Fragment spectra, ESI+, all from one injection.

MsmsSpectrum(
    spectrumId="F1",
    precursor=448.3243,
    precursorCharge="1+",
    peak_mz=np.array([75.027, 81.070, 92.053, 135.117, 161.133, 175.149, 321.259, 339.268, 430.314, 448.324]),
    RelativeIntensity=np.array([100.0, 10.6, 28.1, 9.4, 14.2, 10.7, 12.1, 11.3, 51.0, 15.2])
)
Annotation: Level 3: related to the [M+H-H2O]+ ion of Met-HDCA, CSCCC(NC(=O)CCC(C)C1CCC2C3CC(O)C4CC(O)CCC4(C)C3CCC12C)C(=O)O, with -C2H2O2 (-58.0055 Da). Ion formula C27H46NO2S+. Treat the relationship as a lead only. RT 319 s.
Fragment ions: m/z 448.324 precursor | m/z 430.314 C27H44NOS+ (H2O lost) | m/z 339.268 C24H35O+ | m/z 321.259 C24H33+ | m/z 175.149 C13H19+ | m/z 161.133 C12H17+ | m/z 135.117 C10H15+ | m/z 92.053 C3H10NS+ | m/z 81.070 C6H9+ | m/z 75.027 C3H7S+

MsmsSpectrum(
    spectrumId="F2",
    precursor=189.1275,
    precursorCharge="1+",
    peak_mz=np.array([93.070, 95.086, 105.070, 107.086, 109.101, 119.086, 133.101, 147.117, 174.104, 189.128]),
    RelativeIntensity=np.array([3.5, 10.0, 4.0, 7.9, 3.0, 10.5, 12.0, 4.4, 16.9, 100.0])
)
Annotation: The ion is C13H17O+. (p = 0.99). RT 321 s.
Fragment ions: m/z 189.128 precursor | m/z 174.104 C12H14O+• | m/z 147.117 C11H15+ (C2H2O lost) | m/z 133.101 C10H13+ (C3H4O lost) | m/z 119.086 C9H11+ (C4H6O lost) | m/z 109.101 C8H13+ (C5H4O lost) | m/z 107.086 C8H11+ (C5H6O lost) | m/z 105.070 C8H9+ (C5H8O lost) | m/z 95.086 C7H11+ (C6H6O lost) | m/z 93.070 C7H9+ (C6H8O lost)

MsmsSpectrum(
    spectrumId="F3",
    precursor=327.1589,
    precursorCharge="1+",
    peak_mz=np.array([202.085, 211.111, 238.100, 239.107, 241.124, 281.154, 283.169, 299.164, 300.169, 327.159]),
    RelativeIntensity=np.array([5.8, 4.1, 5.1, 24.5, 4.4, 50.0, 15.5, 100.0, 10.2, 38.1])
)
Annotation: The ion is C20H23O4+. (p = 1.00). RT 321 s.
Fragment ions: m/z 327.159 precursor | m/z 299.164 C19H23O3+ (CO lost) | m/z 283.169 C19H23O2+ (CO2 lost) | m/z 281.154 C19H21O2+ (CH2O2 lost) | m/z 241.124 C16H17O2+ (C4H6O2 lost) | m/z 239.107 C16H15O2+ (C4H8O2 lost) | m/z 211.111 C15H15O+

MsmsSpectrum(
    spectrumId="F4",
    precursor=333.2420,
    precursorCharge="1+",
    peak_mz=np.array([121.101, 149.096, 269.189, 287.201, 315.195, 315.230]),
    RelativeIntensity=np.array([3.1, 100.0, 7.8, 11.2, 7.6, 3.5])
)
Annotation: The ion is C21H33O3+. (p = 0.99). RT 321 s.
Fragment ions: m/z 287.201 C19H27O2+ (C2H6O lost) | m/z 269.189 C19H25O+ (C2H8O2 lost) | m/z 149.096 C10H13O+

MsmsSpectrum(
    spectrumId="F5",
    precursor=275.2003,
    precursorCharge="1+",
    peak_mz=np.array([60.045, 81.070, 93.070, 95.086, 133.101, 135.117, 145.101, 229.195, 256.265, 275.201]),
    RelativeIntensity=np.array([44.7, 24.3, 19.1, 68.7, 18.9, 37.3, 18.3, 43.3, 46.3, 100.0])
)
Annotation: The ion is C18H27O2+. (p = 0.99). RT 324 s.
Fragment ions: m/z 275.201 precursor | m/z 229.195 C17H25+ (CH2O2 lost) | m/z 145.101 C11H13+ | m/z 135.117 C10H15+ | m/z 133.101 C10H13+ | m/z 95.086 C7H11+ | m/z 93.070 C7H9+ | m/z 81.070 C6H9+

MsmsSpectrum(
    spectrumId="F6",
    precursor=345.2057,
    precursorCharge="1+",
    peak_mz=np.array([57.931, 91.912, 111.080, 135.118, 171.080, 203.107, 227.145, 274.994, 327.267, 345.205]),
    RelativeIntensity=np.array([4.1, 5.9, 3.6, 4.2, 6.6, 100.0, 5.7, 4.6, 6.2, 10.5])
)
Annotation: The ion is C21H29O4+. (p = 1.00). RT 325 s.
Chance of each structure for C21H28O4 [M+H]+: Methyl 15-hydroxy-7-oxodehydroabietate, COC(=O)C1(C)CCCC2(C)c3ccc(C(C)(C)O)cc3C(=O)CC12 (33%) | COC(=O)C1(C)CCCC2(C)c3cc(OC)c(C(C)=O)cc3CCC12 (14%) | not listed (53%)
Fragment ions: m/z 345.205 precursor | m/z 203.107 C13H15O2+ | m/z 171.080 C12H11O+ | m/z 135.118 C10H15+

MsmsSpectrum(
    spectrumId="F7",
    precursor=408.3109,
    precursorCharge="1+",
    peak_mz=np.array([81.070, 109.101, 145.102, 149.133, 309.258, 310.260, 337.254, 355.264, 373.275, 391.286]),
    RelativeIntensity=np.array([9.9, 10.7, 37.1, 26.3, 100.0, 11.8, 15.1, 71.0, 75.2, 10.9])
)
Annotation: Formula C24H38O4, ion [M+NH4]+. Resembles 12-Ketolithocholic acid (CC(CCC(=O)O)C1CCC2C3CCC4CC(O)CCC4(C)C3CC(=O)C12C) but not peak for peak; possibly an isomer. RT 325 s.
Fragment ions: m/z 391.286 C24H39O4+ (NH3 lost) | m/z 373.275 C24H37O3+ (H2O + NH3 lost) | m/z 355.264 C24H35O2+ (2 H2O + NH3 lost) | m/z 337.254 C24H33O+ (H9NO3 lost) | m/z 309.258 C23H33+ (CH9NO4 lost) | m/z 109.101 C8H13+

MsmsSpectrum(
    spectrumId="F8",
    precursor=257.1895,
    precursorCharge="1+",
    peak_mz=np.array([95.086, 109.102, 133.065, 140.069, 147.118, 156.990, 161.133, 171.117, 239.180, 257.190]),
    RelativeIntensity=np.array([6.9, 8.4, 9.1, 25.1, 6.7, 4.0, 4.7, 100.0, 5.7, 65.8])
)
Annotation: The ion is C18H25O+. (p = 0.91). RT 326 s.
Fragment ions: m/z 257.190 precursor | m/z 239.180 C18H23+ (H2O lost) | m/z 171.117 C13H15+ (C5H10O lost) | m/z 161.133 C12H17+ (C6H8O lost) | m/z 147.118 C11H15+ | m/z 133.065 C9H9O+ | m/z 109.102 C8H13+ | m/z 95.086 C7H11+

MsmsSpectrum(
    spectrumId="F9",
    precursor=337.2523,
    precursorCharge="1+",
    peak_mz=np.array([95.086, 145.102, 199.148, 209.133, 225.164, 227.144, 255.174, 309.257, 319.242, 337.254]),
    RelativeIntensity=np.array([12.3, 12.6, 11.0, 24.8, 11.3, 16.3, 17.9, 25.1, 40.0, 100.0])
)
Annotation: The ion is C24H33O+. (p = 0.90). RT 326 s.
Fragment ions: m/z 337.254 precursor | m/z 319.242 C24H31+ (H2O lost) | m/z 309.257 C23H33+ (CO lost) | m/z 255.174 C18H23O+ (C6H10 lost) | m/z 227.144 C16H19O+ | m/z 225.164 C17H21+ | m/z 209.133 C16H17+ | m/z 199.148 C15H19+ | m/z 145.102 C11H13+ | m/z 95.086 C7H11+

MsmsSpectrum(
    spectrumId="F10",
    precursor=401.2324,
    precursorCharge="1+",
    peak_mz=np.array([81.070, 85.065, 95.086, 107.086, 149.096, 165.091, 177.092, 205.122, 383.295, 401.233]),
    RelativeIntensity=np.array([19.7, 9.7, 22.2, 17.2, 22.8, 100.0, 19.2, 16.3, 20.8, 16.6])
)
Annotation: The ion is C24H33O5+. (p = 0.95). RT 329 s.
Fragment ions: m/z 401.233 precursor | m/z 205.122 C13H17O2+ | m/z 177.092 C11H13O2+ | m/z 165.091 C10H13O2+ | m/z 149.096 C10H13O+ | m/z 107.086 C8H11+ | m/z 95.086 C7H11+ | m/z 85.065 C5H9O+ | m/z 81.070 C6H9+

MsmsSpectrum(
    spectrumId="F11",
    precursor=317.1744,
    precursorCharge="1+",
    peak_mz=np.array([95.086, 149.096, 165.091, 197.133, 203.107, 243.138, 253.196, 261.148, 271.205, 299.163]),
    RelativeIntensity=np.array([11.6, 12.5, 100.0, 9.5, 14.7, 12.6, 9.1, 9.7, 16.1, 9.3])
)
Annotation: The ion is C19H25O4+. (p = 1.00). RT 329 s.
Chance of each structure for C19H24O4 [M+H]+: CC(=CC=CC1(C)CCc2c(C)c(O)c(C)c(C)c2O1)C(=O)O (in silico) (14%) | not listed (86%)
Fragment ions: m/z 299.163 C19H23O3+ (H2O lost) | m/z 261.148 C16H21O3+ (C3H4O lost) | m/z 243.138 C16H19O2+ (C3H6O2 lost) | m/z 203.107 C13H15O2+ | m/z 197.133 C15H17+ | m/z 165.091 C10H13O2+ | m/z 149.096 C10H13O+ | m/z 95.086 C7H11+

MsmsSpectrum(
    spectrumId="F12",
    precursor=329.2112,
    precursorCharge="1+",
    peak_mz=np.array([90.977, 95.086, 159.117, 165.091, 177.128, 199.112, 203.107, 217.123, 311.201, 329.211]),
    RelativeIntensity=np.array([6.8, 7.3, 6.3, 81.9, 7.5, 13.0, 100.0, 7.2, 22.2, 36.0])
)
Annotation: The ion is C21H29O3+. (p = 1.00). RT 331 s.
Fragment ions: m/z 329.211 precursor | m/z 311.201 C21H27O2+ (H2O lost) | m/z 217.123 C14H17O2+ | m/z 203.107 C13H15O2+ | m/z 199.112 C14H15O+ | m/z 177.128 C12H17O+ | m/z 165.091 C10H13O2+ | m/z 159.117 C12H15+ | m/z 95.086 C7H11+

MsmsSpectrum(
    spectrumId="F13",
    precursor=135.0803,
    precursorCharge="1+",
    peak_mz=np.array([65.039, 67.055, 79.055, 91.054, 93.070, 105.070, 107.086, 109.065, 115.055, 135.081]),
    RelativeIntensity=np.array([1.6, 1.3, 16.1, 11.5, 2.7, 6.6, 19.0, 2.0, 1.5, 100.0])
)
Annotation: The ion is C9H11O+. (p = 1.00). RT 332 s.
Fragment ions: m/z 135.081 precursor | m/z 109.065 C7H9O+ (C2H2 lost) | m/z 107.086 C8H11+ (CO lost) | m/z 105.070 C8H9+ (CH2O lost) | m/z 93.070 C7H9+ (C2H2O lost) | m/z 91.054 C7H7+ (C2H4O lost) | m/z 79.055 C6H7+ (C3H4O lost) | m/z 67.055 C5H7+ (C4H4O lost) | m/z 65.039 C5H5+ (C4H6O lost)

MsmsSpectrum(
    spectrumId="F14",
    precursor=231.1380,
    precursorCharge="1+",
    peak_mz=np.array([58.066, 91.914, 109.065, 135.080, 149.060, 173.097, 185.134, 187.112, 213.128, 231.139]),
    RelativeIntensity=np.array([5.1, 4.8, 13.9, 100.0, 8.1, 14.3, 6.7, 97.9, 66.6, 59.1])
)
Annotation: The ion is C15H19O2+. (p = 1.00). RT 333 s.
Fragment ions: m/z 231.139 precursor | m/z 213.128 C15H17O+ (H2O lost) | m/z 187.112 C13H15O+ (C2H4O lost) | m/z 173.097 C12H13O+ (C3H6O lost) | m/z 149.060 C9H9O2+ (C6H10 lost) | m/z 135.080 C9H11O+ (C6H8O lost) | m/z 109.065 C7H9O+

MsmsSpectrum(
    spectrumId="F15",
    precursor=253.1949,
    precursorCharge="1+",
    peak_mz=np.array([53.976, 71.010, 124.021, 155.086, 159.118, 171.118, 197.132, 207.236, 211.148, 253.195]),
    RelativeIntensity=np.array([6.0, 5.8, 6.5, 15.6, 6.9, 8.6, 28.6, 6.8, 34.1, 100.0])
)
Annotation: The ion is C19H25+. (p = 1.00). RT 333 s.
Fragment ions: m/z 253.195 precursor | m/z 211.148 C16H19+ (C3H6 lost) | m/z 197.132 C15H17+ (C4H8 lost) | m/z 171.118 C13H15+ (C6H10 lost) | m/z 159.118 C12H15+ (C7H10 lost) | m/z 155.086 C12H11+ (C7H14 lost)

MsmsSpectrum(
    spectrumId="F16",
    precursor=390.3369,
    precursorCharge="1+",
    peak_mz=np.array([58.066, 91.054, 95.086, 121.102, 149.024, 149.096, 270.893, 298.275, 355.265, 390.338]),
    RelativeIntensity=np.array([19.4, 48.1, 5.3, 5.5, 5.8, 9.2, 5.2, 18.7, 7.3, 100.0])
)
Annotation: Likely formula C25H44NO2 ([M]+, ion C25H44NO2+). (p = 0.92). RT 335 s.
Chance of each structure for C25H44NO2 [M]+: C[N+](C)(CCCCCCCCCCCCCCCC(=O)O)Cc1ccccc1 (in silico) (20%) | COC(=O)CCCCCCCCCCCCCC[N+](C)(C)Cc1ccccc1 (in silico) (3%) | not listed (77%)
Fragment ions: m/z 390.338 precursor | m/z 298.275 C18H36NO2+ (C7H8 lost) | m/z 149.096 C10H13O+ | m/z 121.102 C9H13+ | m/z 95.086 C7H11+ | m/z 91.054 C7H7+ | m/z 58.066 C3H8N+

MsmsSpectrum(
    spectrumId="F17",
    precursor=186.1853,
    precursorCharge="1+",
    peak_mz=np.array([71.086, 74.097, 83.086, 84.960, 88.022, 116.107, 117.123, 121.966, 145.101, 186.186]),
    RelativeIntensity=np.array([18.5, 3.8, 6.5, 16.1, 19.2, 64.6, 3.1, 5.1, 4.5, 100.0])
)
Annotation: Likely formula C11H23NO ([M+H]+, ion C11H24NO+). (p = 0.99). RT 335 s.
Chance of each structure for C11H23NO [M+H]+: CCC(C)CNC(=O)C(C)C(C)C (in silico) (12%) | N-[(2S)-2-methylbutyl]hexanamide, CCCCCC(=O)NCC(C)CC (8%) | 3-methyl-N-(2-methylbutyl)pentanamide, CCC(C)CNC(=O)CC(C)CC (8%) | N-pentylhexanamide, CCCCCNC(=O)CCCCC (7%) | not listed (65%)
Fragment ions: m/z 186.186 precursor | m/z 116.107 C6H14NO+ (C5H10 lost) | m/z 83.086 C6H11+ | m/z 74.097 C4H12N+ | m/z 71.086 C5H11+

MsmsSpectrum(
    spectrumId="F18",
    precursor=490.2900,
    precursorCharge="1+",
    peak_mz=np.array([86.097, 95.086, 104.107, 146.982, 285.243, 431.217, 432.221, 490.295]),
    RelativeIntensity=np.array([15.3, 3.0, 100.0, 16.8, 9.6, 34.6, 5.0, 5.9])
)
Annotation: [M+Na]+ of LPC 14:0, C22H46NO7P; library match, given at the level the spectrum supports. RT 337 s.
Fragment ions: m/z 490.295 precursor | m/z 431.217 C19H37NaO7P+ (C3H9N lost) | m/z 285.243 C17H33O3+ | m/z 146.982 C2H5NaO4P+ | m/z 104.107 C5H14NO+ | m/z 86.097 C5H12N+

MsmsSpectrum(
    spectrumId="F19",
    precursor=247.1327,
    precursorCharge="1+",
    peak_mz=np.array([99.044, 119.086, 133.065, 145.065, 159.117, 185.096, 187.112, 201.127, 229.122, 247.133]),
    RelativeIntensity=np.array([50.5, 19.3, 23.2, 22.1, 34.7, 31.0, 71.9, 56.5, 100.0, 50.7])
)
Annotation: The ion is C15H19O3+. (p = 1.00). RT 338 s.
Fragment ions: m/z 247.133 precursor | m/z 229.122 C15H17O2+ (H2O lost) | m/z 201.127 C14H17O+ (CH2O2 lost) | m/z 187.112 C13H15O+ (C2H4O2 lost) | m/z 185.096 C13H13O+ (C2H6O2 lost) | m/z 159.117 C12H15+ (C3H4O3 lost) | m/z 145.065 C10H9O+ | m/z 133.065 C9H9O+ | m/z 119.086 C9H11+ | m/z 99.044 C5H7O2+

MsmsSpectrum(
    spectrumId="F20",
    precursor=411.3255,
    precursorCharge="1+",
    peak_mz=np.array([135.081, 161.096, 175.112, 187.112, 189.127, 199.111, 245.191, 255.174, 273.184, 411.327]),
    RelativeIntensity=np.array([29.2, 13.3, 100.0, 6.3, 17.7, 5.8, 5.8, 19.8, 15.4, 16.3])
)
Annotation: The ion is C28H43O2+. (p = 1.00). RT 338 s.
Fragment ions: m/z 411.327 precursor | m/z 273.184 C18H25O2+ | m/z 255.174 C18H23O+ | m/z 245.191 C17H25O+ | m/z 199.111 C14H15O+ | m/z 189.127 C13H17O+ | m/z 187.112 C13H15O+ | m/z 175.112 C12H15O+ | m/z 161.096 C11H13O+ | m/z 135.081 C9H11O+

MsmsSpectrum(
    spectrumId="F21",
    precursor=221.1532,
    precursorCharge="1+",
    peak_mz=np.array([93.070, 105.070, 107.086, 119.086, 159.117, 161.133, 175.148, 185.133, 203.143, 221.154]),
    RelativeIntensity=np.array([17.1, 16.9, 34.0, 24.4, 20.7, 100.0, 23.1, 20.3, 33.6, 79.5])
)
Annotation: Level 3: related to the [M+H-H2O]+ ion of Walleminone, C=C1CC(O)C(O)C(C)C(=O)CC2C1CC2(C)C, with -CH2 (-14.0157 Da). Ion formula C14H21O2+. Treat the relationship as a lead only. RT 343 s.
Fragment ions: m/z 221.154 precursor | m/z 203.143 C14H19O+ (H2O lost) | m/z 185.133 C14H17+ (2 H2O lost) | m/z 175.148 C13H19+ (CH2O2 lost) | m/z 161.133 C12H17+ (C2H4O2 lost) | m/z 159.117 C12H15+ (C2H6O2 lost) | m/z 119.086 C9H11+ | m/z 107.086 C8H11+ | m/z 105.070 C8H9+ | m/z 93.070 C7H9+

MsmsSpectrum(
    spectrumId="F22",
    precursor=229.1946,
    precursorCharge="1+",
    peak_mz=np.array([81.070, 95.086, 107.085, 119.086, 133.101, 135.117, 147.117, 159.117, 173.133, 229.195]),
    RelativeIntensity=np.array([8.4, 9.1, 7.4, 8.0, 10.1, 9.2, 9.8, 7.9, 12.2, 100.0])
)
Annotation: The ion is C17H25+. (p = 0.99). RT 344 s.
Fragment ions: m/z 229.195 precursor | m/z 173.133 C13H17+ (C4H8 lost) | m/z 159.117 C12H15+ (C5H10 lost) | m/z 147.117 C11H15+ (C6H10 lost) | m/z 135.117 C10H15+ (C7H10 lost) | m/z 133.101 C10H13+ (C7H12 lost) | m/z 119.086 C9H11+ | m/z 107.085 C8H11+ | m/z 95.086 C7H11+ | m/z 81.070 C6H9+

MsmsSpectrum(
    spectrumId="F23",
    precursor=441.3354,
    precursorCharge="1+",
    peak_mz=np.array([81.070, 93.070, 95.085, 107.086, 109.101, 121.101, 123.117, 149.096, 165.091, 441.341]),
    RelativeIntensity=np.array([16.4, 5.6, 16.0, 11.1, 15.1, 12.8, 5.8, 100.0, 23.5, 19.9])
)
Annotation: The ion is C29H45O3+. (p = 1.00). RT 344 s.
Fragment ions: m/z 441.341 precursor | m/z 165.091 C10H13O2+ | m/z 149.096 C10H13O+ | m/z 123.117 C9H15+ | m/z 121.101 C9H13+ | m/z 109.101 C8H13+ | m/z 107.086 C8H11+ | m/z 95.085 C7H11+ | m/z 93.070 C7H9+ | m/z 81.070 C6H9+

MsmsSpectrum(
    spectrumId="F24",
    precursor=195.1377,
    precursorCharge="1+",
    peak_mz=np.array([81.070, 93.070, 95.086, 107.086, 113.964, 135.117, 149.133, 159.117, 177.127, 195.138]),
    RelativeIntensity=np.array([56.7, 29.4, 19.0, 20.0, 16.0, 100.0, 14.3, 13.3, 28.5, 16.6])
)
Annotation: The ion is C12H19O2+. (p = 1.00). RT 344 s.
Fragment ions: m/z 195.138 precursor | m/z 177.127 C12H17O+ (H2O lost) | m/z 159.117 C12H15+ (2 H2O lost) | m/z 149.133 C11H17+ (CH2O2 lost) | m/z 135.117 C10H15+ (C2H4O2 lost) | m/z 107.086 C8H11+ (C4H8O2 lost) | m/z 95.086 C7H11+ | m/z 93.070 C7H9+ | m/z 81.070 C6H9+

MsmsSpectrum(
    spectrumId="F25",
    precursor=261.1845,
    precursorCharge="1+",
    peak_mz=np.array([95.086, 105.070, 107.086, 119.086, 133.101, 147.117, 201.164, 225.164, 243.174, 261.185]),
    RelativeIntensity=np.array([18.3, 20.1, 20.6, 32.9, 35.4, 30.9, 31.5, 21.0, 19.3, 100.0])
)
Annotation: The ion is C17H25O2+. (p = 1.00). RT 344 s.
Fragment ions: m/z 261.185 precursor | m/z 243.174 C17H23O+ (H2O lost) | m/z 225.164 C17H21+ (2 H2O lost) | m/z 201.164 C15H21+ (C2H4O2 lost) | m/z 147.117 C11H15+ | m/z 133.101 C10H13+ | m/z 119.086 C9H11+ | m/z 107.086 C8H11+ | m/z 105.070 C8H9+ | m/z 95.086 C7H11+

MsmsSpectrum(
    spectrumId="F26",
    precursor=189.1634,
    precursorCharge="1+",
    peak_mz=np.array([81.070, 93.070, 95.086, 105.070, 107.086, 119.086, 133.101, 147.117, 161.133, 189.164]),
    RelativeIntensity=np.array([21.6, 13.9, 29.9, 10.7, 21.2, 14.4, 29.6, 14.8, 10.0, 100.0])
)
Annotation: The ion is C14H21+. (p = 1.00). RT 344 s.
Fragment ions: m/z 189.164 precursor | m/z 161.133 C12H17+ (C2H4 lost) | m/z 147.117 C11H15+ (C3H6 lost) | m/z 133.101 C10H13+ (C4H8 lost) | m/z 119.086 C9H11+ (C5H10 lost) | m/z 107.086 C8H11+ (C6H10 lost) | m/z 105.070 C8H9+ (C6H12 lost) | m/z 95.086 C7H11+ (C7H10 lost) | m/z 93.070 C7H9+ (C7H12 lost) | m/z 81.070 C6H9+

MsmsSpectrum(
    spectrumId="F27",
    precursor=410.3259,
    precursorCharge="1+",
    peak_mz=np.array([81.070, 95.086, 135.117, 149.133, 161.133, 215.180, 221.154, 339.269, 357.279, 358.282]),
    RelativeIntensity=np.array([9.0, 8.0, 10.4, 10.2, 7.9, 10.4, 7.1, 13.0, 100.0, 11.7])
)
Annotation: [M+NH4]+ of Deoxycholic acid (C24H40O4); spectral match. CC(CCC(=O)O)C1CCC2C3CCC4CC(O)CCC4(C)C3CC(O)C12C Could also be ChenoDeoxyCholic acid (CC(CCC(=O)O)C1CCC2C3C(O)CC4CC(O)CCC4(C)C3CCC12C). RT 345 s.
Fragment ions: m/z 357.279 C24H37O2+ (2 H2O + NH3 lost) | m/z 339.269 C24H35O+ (H9NO3 lost) | m/z 221.154 C14H21O2+ | m/z 215.180 C16H23+ | m/z 161.133 C12H17+ | m/z 149.133 C11H17+ | m/z 135.117 C10H15+ | m/z 95.086 C7H11+ | m/z 81.070 C6H9+

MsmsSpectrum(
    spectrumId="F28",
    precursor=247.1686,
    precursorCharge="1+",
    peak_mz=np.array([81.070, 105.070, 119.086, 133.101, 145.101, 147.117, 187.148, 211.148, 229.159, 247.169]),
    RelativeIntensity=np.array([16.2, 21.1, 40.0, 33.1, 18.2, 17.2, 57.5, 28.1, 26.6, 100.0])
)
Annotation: The ion is C16H23O2+. (p = 1.00). RT 345 s.
Fragment ions: m/z 247.169 precursor | m/z 229.159 C16H21O+ (H2O lost) | m/z 211.148 C16H19+ (2 H2O lost) | m/z 187.148 C14H19+ (C2H4O2 lost) | m/z 147.117 C11H15+ | m/z 145.101 C11H13+ | m/z 133.101 C10H13+ | m/z 119.086 C9H11+ | m/z 105.070 C8H9+ | m/z 81.070 C6H9+

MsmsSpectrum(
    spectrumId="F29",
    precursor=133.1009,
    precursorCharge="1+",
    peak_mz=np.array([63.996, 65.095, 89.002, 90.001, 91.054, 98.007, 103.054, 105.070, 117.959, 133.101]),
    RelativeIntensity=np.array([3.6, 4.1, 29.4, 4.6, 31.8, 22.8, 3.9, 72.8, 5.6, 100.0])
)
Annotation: The ion is C10H13+. (p = 1.00). RT 349 s.
Fragment ions: m/z 133.101 precursor | m/z 105.070 C8H9+ (C2H4 lost) | m/z 103.054 C8H7+ (C2H6 lost) | m/z 91.054 C7H7+ (C3H6 lost)

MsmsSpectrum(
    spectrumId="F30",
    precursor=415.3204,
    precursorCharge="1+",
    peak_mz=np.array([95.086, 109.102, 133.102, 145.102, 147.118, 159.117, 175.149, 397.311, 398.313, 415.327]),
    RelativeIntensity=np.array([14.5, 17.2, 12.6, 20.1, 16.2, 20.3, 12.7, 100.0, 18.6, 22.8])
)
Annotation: The ion is C27H43O3+. (p = 1.00). RT 350 s.
Fragment ions: m/z 397.311 C27H41O2+ (H2O lost) | m/z 175.149 C13H19+ | m/z 159.117 C12H15+ | m/z 147.118 C11H15+ | m/z 145.102 C11H13+ | m/z 133.102 C10H13+ | m/z 109.102 C8H13+ | m/z 95.086 C7H11+

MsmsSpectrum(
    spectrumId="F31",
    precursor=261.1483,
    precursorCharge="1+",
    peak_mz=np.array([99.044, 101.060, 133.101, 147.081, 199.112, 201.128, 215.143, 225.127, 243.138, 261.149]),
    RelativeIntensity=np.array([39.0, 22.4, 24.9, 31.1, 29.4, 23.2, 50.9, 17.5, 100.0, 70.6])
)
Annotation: Likely formula C16H20O3 ([M+H]+, ion C16H21O3+). (p = 0.81). RT 353 s.
Chance of each structure: CC(O)C=CC1C=CC(=O)C1=CCCCCCC(=O)O as [M+H-H2O]+ (5%) | CC=CCC1C=CC(=O)C1=CCC1CCCC(=O)O1 as [M+H]+ (5%) | not listed (90%)
Fragment ions: m/z 261.149 precursor | m/z 243.138 C16H19O2+ (H2O lost) | m/z 225.127 C16H17O+ (2 H2O lost) | m/z 215.143 C15H19O+ (CH2O2 lost) | m/z 201.128 C14H17O+ (C2H4O2 lost) | m/z 199.112 C14H15O+ (C2H6O2 lost) | m/z 147.081 C10H11O+ | m/z 133.101 C10H13+ | m/z 101.060 C5H9O2+ | m/z 99.044 C5H7O2+

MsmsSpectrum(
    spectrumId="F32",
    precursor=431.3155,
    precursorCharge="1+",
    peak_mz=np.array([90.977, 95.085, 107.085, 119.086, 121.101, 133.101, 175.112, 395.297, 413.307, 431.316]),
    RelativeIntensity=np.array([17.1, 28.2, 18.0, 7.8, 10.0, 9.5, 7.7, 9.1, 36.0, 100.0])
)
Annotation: The ion is C27H43O4+. (p = 0.99). RT 354 s.
Chance of each structure for C27H42O4 [M+H]+: 3beta-hydroxycholest-5-en-7-one-26-oate, CC(CCCC(C)C1CCC2C3C(=O)C=C4CC(O)CCC4(C)C3CCC12C)C(=O)O (10%) | CC(CCC(=O)O)C1CCC2(C)C3=C(C(=O)CC12C)C1(C)CCC(O)C(C)(C)C1CC3 (in silico) (7%) | CC=C1C(=O)C2C(CCC3(C)C(C(C)CCC(=O)OC)CCC23)C2(C)CCC(O)CC12 (4%) | CC=C1C(=O)C2(C)C(CCC3(C)C(C(C)CCC(=O)O)CCC32)C2(C)CCC(O)CC12 (4%) | not listed (75%)
Fragment ions: m/z 431.316 precursor | m/z 413.307 C27H41O3+ (H2O lost) | m/z 175.112 C12H15O+ | m/z 133.101 C10H13+ | m/z 121.101 C9H13+ | m/z 119.086 C9H11+ | m/z 107.085 C8H11+ | m/z 95.085 C7H11+

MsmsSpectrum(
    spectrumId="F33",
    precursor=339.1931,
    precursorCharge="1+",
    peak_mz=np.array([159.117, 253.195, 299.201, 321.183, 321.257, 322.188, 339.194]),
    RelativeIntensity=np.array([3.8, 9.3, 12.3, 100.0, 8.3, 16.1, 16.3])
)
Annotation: Likely formula C20H28O3 ([M+Na]+, ion C20H28NaO3+). (p = 0.91). RT 356 s.
Chance of each structure for C20H28O3 [M+Na]+: CC(C)(O)c1ccc2c(c1)CCC1C(C)(C(=O)O)CCCC21C (46%) | CC(C)c1ccc2c(c1)C(O)CC1C(C)(C(=O)O)CCCC21C (10%) | not listed (44%)
Fragment ions: m/z 339.194 precursor | m/z 321.183 C20H26NaO2+ (H2O lost) | m/z 299.201 C20H27O2+ (HNaO lost) | m/z 253.195 C19H25+ (CH3NaO3 lost)

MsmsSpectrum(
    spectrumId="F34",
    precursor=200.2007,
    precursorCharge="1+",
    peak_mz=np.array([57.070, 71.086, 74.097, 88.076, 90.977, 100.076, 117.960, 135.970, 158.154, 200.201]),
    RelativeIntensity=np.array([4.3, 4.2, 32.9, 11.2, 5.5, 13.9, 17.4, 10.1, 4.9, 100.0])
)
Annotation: Likely formula C12H25NO ([M+H]+, ion C12H26NO+). (p = 0.96). RT 359 s.
Chance of each structure for C12H25NO [M+H]+: N,N-diethyloctanamide, CCCCCCCC(=O)N(CC)CC (9%) | Dodecanamide, CCCCCCCCCCCC(N)=O (7%) | not listed (84%)
Fragment ions: m/z 200.201 precursor | m/z 158.154 C9H20NO+ (C3H6 lost) | m/z 100.076 C5H10NO+ | m/z 88.076 C4H10NO+ | m/z 74.097 C4H12N+ | m/z 71.086 C5H11+ | m/z 57.070 C4H9+

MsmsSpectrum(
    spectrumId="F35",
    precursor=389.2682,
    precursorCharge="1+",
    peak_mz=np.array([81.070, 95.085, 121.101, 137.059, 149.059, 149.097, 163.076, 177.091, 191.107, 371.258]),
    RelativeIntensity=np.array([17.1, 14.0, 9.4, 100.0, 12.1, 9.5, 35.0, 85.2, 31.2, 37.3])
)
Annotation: The ion is C24H37O4+. (p = 0.99). RT 363 s.
Fragment ions: m/z 371.258 C24H35O3+ (H2O lost) | m/z 191.107 C12H15O2+ | m/z 177.091 C11H13O2+ | m/z 163.076 C10H11O2+ | m/z 149.097 C10H13O+ | m/z 149.059 C9H9O2+ | m/z 137.059 C8H9O2+ | m/z 121.101 C9H13+ | m/z 95.085 C7H11+ | m/z 81.070 C6H9+

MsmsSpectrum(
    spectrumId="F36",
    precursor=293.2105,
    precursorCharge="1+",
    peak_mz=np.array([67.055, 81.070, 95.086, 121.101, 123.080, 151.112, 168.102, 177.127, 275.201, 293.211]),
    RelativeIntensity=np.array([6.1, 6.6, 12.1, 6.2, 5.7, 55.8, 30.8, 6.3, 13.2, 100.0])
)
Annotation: The ion is C18H29O3+. (p = 1.00). RT 363 s.
Fragment ions: m/z 293.211 precursor | m/z 275.201 C18H27O2+ (H2O lost) | m/z 177.127 C12H17O+ | m/z 151.112 C10H15O+ | m/z 123.080 C8H11O+ | m/z 121.101 C9H13+ | m/z 95.086 C7H11+ | m/z 81.070 C6H9+ | m/z 67.055 C5H7+

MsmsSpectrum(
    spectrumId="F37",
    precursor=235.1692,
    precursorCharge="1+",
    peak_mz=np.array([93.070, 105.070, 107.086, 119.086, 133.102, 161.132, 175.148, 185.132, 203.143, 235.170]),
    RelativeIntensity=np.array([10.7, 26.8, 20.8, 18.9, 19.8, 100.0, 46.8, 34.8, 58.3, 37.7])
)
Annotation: The ion is C15H23O2+. (p = 1.00). RT 364 s.
Fragment ions: m/z 235.170 precursor | m/z 203.143 C14H19O+ (CH4O lost) | m/z 185.132 C14H17+ (CH6O2 lost) | m/z 175.148 C13H19+ (C2H4O2 lost) | m/z 161.132 C12H17+ (C3H6O2 lost) | m/z 133.102 C10H13+ | m/z 119.086 C9H11+ | m/z 107.086 C8H11+ | m/z 105.070 C8H9+ | m/z 93.070 C7H9+

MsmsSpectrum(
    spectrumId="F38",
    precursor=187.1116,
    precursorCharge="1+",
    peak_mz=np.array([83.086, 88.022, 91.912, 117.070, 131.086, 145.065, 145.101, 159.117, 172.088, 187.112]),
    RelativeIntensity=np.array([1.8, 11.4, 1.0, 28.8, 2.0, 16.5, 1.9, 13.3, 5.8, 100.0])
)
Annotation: The ion is C13H15O+. (p = 1.00). RT 364 s.
Fragment ions: m/z 187.112 precursor | m/z 172.088 C12H12O+• | m/z 159.117 C12H15+ (CO lost) | m/z 145.101 C11H13+ (C2H2O lost) | m/z 145.065 C10H9O+ (C3H6 lost) | m/z 131.086 C10H11+ (C3H4O lost) | m/z 117.070 C9H9+ (C4H6O lost) | m/z 83.086 C6H11+

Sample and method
Source: Rattus norvegicus
Instrument: Q Exactive
Preparation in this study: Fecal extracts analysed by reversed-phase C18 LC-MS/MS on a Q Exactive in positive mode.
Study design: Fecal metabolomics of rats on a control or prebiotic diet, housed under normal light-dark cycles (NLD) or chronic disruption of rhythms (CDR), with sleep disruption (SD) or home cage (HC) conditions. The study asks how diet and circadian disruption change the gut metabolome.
Treatment: control diet
Material: feces
Setting: normal light-dark cycle
Study: ONR Primary - Rat - fecal
Repository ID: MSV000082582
